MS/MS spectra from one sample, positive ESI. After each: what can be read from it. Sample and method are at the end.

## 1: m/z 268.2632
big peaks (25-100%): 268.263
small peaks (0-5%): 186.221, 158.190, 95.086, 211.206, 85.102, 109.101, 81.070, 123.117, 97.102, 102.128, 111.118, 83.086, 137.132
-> Composition C17H34NO+; not identified further. Confidence 1.00. Eluted at 320 s.
Peak formulas, by exact mass: 81.070 C6H9+; 83.086 C6H11+; 85.102 C6H13+; 95.086 C7H11+; 97.102 C7H13+; 102.128 C6H16N+; 109.101 C8H13+; 123.117 C9H15+; 137.132 C10H17+; 158.190 C10H24N+; 186.221 C12H28N+ (C5H6O lost); 211.206 C14H27O+ (C3H7N lost); 268.263 precursor

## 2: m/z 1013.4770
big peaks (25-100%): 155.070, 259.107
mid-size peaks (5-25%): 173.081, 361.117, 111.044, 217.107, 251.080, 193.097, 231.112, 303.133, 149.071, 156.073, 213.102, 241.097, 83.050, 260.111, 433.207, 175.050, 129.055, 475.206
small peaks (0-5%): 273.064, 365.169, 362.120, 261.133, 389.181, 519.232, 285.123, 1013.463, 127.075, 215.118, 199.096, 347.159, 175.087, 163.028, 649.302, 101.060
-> Unknown. Eluted at 325 s.

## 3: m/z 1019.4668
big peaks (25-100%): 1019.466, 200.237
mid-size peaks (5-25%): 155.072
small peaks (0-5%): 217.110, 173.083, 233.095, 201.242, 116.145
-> Unassigned. Eluted at 331 s.

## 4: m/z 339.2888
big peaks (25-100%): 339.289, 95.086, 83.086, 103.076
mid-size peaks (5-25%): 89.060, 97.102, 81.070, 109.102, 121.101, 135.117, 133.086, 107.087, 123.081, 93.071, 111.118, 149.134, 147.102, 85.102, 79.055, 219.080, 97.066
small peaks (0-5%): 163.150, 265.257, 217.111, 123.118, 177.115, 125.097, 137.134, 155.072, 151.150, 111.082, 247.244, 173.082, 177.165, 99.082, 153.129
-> Composition C21H39O3+; not identified further. Possibly formed in the source. Confidence 1.00. Eluted at 362 s.
Peak formulas, by exact mass: 79.055 C6H7+; 81.070 C6H9+; 83.086 C6H11+; 85.102 C6H13+; 93.071 C7H9+; 95.086 C7H11+; 97.102 C7H13+; 103.076 C5H11O2+; 109.102 C8H13+; 121.101 C9H13+; 123.081 C8H11O+; 125.097 C8H13O+; 135.117 C10H15+; 137.134 C10H17+; 147.102 C7H15O3+; 153.129 C10H17O+; 177.165 C13H21+; 247.244 C18H31+ (C3H8O3 lost); 339.289 precursor

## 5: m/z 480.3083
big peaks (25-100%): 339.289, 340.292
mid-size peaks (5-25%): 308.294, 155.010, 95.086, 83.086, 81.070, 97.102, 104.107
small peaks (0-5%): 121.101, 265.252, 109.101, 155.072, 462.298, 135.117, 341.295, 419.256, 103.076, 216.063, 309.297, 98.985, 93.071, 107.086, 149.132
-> Lipid: LPE 18:1 (C23H46NO7P, [M+H]+). Double-bond position and branching are not determined. Eluted at 371 s.
Peak formulas, by exact mass: 81.070 C6H9+; 83.086 C6H11+; 95.086 C7H11+; 97.102 C7H13+; 109.101 C8H13+; 121.101 C9H13+; 155.010 C3H8O5P+; 265.252 C18H33O+; 308.294 C20H38NO+; 339.289 C21H39O3+

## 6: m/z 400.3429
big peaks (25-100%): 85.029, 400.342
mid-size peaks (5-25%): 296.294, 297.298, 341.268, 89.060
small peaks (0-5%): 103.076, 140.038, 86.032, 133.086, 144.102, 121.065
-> acylcarnitine; CAR 16:0; C23H45NO4; [M+H]+. Eluted at 387 s.
Peak formulas, by exact mass: 85.029 C4H5O2+; 103.076 C5H11O2+; 296.294 C19H38NO+; 341.268 C20H37O4+ (C3H9N lost); 400.342 precursor

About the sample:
Sample origin: Homo sapiens
Mass spectrometer: Q Exactive
Preparation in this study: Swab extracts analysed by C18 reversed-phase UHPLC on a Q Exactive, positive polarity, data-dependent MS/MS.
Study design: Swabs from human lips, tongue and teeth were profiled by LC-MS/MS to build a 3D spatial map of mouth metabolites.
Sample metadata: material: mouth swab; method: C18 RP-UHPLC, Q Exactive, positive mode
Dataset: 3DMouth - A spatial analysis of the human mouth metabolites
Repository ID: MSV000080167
